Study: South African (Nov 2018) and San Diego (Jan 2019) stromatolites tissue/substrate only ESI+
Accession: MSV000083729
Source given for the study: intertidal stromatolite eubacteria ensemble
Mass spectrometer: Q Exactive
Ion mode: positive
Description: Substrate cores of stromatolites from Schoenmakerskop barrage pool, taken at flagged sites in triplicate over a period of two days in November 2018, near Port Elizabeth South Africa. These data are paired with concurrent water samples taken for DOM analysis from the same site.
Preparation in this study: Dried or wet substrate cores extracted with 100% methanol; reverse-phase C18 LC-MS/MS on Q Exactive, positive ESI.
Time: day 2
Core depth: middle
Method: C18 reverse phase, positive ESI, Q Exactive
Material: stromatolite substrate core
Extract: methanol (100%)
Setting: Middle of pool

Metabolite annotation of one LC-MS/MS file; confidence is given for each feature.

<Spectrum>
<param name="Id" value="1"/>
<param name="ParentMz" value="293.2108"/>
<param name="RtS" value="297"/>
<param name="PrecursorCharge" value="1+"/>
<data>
  <Peak mz="81.0699" intensity="51.5" ann="C6H9+"/>
  <Peak mz="91.0542" intensity="18.9" ann="C7H7+"/>
  <Peak mz="93.0698" intensity="22.2" ann="C7H9+"/>
  <Peak mz="95.0854" intensity="31.9" ann="C7H11+"/>
  <Peak mz="97.0647" intensity="100.0" ann="C6H9O+"/>
  <Peak mz="99.0804" intensity="19.3" ann="C6H11O+"/>
  <Peak mz="105.0697" intensity="21.7" ann="C8H9+"/>
  <Peak mz="107.0854" intensity="21.4" ann="C8H11+"/>
  <Peak mz="109.0647" intensity="27.6" ann="C7H9O+"/>
  <Peak mz="119.0854" intensity="19.0" ann="C9H11+"/>
  <Peak mz="121.1010" intensity="21.0"/>
  <Peak mz="149.1324" intensity="22.2" ann="C11H17+"/>
  <Peak mz="177.1273" intensity="30.0" ann="C12H17O+"/>
  <Peak mz="275.2002" intensity="78.1" ann="C18H27O2+ (H2O lost)"/>
</data>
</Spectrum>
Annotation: Composition C18H29O3+; not identified further. (p = 1.00)

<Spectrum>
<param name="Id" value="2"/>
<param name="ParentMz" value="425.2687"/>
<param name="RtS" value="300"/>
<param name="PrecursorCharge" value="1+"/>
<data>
  <Peak mz="81.0700" intensity="7.0" ann="C6H9+"/>
  <Peak mz="95.0493" intensity="16.0" ann="C6H7O+"/>
  <Peak mz="105.0699" intensity="15.6" ann="C8H9+"/>
  <Peak mz="107.0855" intensity="7.9" ann="C8H11+"/>
  <Peak mz="109.1012" intensity="100.0" ann="C8H13+"/>
  <Peak mz="119.0851" intensity="11.5" ann="C9H11+"/>
  <Peak mz="135.0803" intensity="18.7" ann="C9H11O+"/>
  <Peak mz="145.1009" intensity="11.8" ann="C11H13+"/>
  <Peak mz="157.1016" intensity="7.5" ann="C12H13+"/>
  <Peak mz="159.0801" intensity="12.7" ann="C11H11O+"/>
  <Peak mz="179.1064" intensity="6.7" ann="C11H15O2+"/>
  <Peak mz="227.1433" intensity="7.0" ann="C16H19O+"/>
  <Peak mz="255.1375" intensity="11.8" ann="C17H19O2+"/>
  <Peak mz="407.2570" intensity="15.2" ann="C27H35O3+ (H2O lost)"/>
</data>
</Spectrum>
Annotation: Composition C27H37O4+; not identified further. (p = 1.00)

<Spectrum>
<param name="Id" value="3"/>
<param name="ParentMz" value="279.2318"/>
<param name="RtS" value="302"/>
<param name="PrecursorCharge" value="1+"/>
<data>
  <Peak mz="79.0544" intensity="9.7" ann="C6H7+"/>
  <Peak mz="81.0700" intensity="100.0" ann="C6H9+"/>
  <Peak mz="93.0699" intensity="12.3" ann="C7H9+"/>
  <Peak mz="95.0855" intensity="97.2" ann="C7H11+"/>
  <Peak mz="107.0856" intensity="12.0" ann="C8H11+"/>
  <Peak mz="109.1012" intensity="40.4" ann="C8H13+"/>
  <Peak mz="121.1013" intensity="11.7"/>
  <Peak mz="123.1164" intensity="19.5" ann="C9H15+"/>
  <Peak mz="135.1167" intensity="13.0" ann="C10H15+"/>
  <Peak mz="137.1327" intensity="18.0" ann="C10H17+"/>
  <Peak mz="151.1484" intensity="9.6" ann="C11H19+"/>
  <Peak mz="173.1325" intensity="11.1"/>
  <Peak mz="243.2110" intensity="9.8" ann="C18H27+ (2 H2O lost)"/>
  <Peak mz="279.2319" intensity="40.0" ann="C18H31O2+ precursor"/>
</data>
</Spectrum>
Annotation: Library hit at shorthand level: FA 18:3 | C18H30O2 | [M+H]+.

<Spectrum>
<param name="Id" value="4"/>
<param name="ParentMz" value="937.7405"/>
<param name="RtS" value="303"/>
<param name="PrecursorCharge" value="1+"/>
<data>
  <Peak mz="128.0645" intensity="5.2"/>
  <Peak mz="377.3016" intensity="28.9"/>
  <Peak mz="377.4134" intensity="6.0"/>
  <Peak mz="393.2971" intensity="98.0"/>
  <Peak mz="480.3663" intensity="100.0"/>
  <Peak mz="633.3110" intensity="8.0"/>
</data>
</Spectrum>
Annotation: Unassigned.

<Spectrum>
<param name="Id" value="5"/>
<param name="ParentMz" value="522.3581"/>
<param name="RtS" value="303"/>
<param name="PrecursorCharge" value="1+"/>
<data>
  <Peak mz="83.0856" intensity="2.2"/>
  <Peak mz="86.0965" intensity="19.6" ann="C5H12N+"/>
  <Peak mz="95.0857" intensity="3.6"/>
  <Peak mz="104.1069" intensity="74.4" ann="C5H14NO+"/>
  <Peak mz="125.0000" intensity="4.8" ann="C2H6O4P+"/>
  <Peak mz="135.1166" intensity="4.1" ann="C10H15+"/>
  <Peak mz="184.0732" intensity="100.0" ann="C5H15NO4P+"/>
  <Peak mz="233.2263" intensity="4.5" ann="C17H29+"/>
  <Peak mz="236.1489" intensity="8.6"/>
  <Peak mz="251.2369" intensity="10.4" ann="C17H31O+"/>
  <Peak mz="325.2745" intensity="11.1" ann="C20H37O3+"/>
  <Peak mz="435.2982" intensity="4.0"/>
  <Peak mz="504.3467" intensity="9.5" ann="C26H51NO6P+ (H2O lost)"/>
  <Peak mz="522.3582" intensity="28.7" ann="C26H53NO7P+ precursor"/>
</data>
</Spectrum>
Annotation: Composition C26H53NO7P+; not identified further. (p = 1.00)

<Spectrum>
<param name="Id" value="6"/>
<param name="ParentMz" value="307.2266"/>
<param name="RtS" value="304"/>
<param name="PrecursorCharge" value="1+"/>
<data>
  <Peak mz="93.0698" intensity="10.0" ann="C7H9+"/>
  <Peak mz="95.0492" intensity="7.4" ann="C6H7O+"/>
  <Peak mz="95.0851" intensity="7.3" ann="C7H11+"/>
  <Peak mz="105.0698" intensity="8.1" ann="C8H9+"/>
  <Peak mz="107.0856" intensity="8.0" ann="C8H11+"/>
  <Peak mz="119.0853" intensity="12.8" ann="C9H11+"/>
  <Peak mz="131.0851" intensity="6.4" ann="C10H11+"/>
  <Peak mz="133.1011" intensity="8.3" ann="C10H13+"/>
  <Peak mz="143.0855" intensity="7.8" ann="C11H11+"/>
  <Peak mz="145.1011" intensity="9.0" ann="C11H13+"/>
  <Peak mz="157.1012" intensity="6.7" ann="C12H13+"/>
  <Peak mz="159.1171" intensity="6.6" ann="C12H15+"/>
  <Peak mz="183.1168" intensity="15.8"/>
  <Peak mz="307.2227" intensity="100.0"/>
</data>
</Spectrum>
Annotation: Ion C19H31O3+; neutral C19H30O3, RDBE 5; structure open.

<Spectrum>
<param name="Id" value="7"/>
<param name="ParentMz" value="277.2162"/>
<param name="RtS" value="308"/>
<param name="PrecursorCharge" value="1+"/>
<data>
  <Peak mz="79.0544" intensity="22.7" ann="C6H7+"/>
  <Peak mz="81.0700" intensity="26.6" ann="C6H9+"/>
  <Peak mz="91.0544" intensity="15.1" ann="C7H7+"/>
  <Peak mz="93.0698" intensity="25.0" ann="C7H9+"/>
  <Peak mz="95.0856" intensity="23.6" ann="C7H11+"/>
  <Peak mz="99.0804" intensity="100.0" ann="C6H11O+"/>
  <Peak mz="107.0854" intensity="18.8" ann="C8H11+"/>
  <Peak mz="121.1010" intensity="15.9"/>
  <Peak mz="145.1011" intensity="29.9" ann="C11H13+"/>
  <Peak mz="161.1321" intensity="27.3" ann="C12H17+"/>
  <Peak mz="163.1116" intensity="30.8" ann="C11H15O+"/>
  <Peak mz="179.1426" intensity="27.2" ann="C12H19O+ (C6H10O lost)"/>
  <Peak mz="259.2057" intensity="40.2" ann="C18H27O+ (H2O lost)"/>
  <Peak mz="277.2158" intensity="72.8" ann="C18H29O2+ precursor"/>
</data>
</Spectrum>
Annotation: Composition C18H29O2+; not identified further. (p = 1.00)

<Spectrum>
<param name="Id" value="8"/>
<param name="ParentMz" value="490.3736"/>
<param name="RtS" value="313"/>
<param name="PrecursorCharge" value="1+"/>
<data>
  <Peak mz="81.0703" intensity="3.1"/>
  <Peak mz="100.0755" intensity="5.5" ann="C5H10NO+"/>
  <Peak mz="118.0860" intensity="25.7" ann="C5H12NO2+"/>
  <Peak mz="216.1229" intensity="5.4" ann="C10H18NO4+"/>
  <Peak mz="252.1440" intensity="99.9" ann="C10H22NO6+"/>
  <Peak mz="410.3639" intensity="5.8" ann="C25H48NO3+ (CH4O4 lost)"/>
  <Peak mz="428.3733" intensity="7.1" ann="C25H50NO4+ (CH2O3 lost)"/>
  <Peak mz="459.3490" intensity="2.5"/>
  <Peak mz="472.3619" intensity="48.8" ann="C26H50NO6+ (H2O lost)"/>
  <Peak mz="490.3734" intensity="100.0" ann="C26H52NO7+ precursor"/>
</data>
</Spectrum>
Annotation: Ion formula probably C26H52NO7+. (p = 0.90)
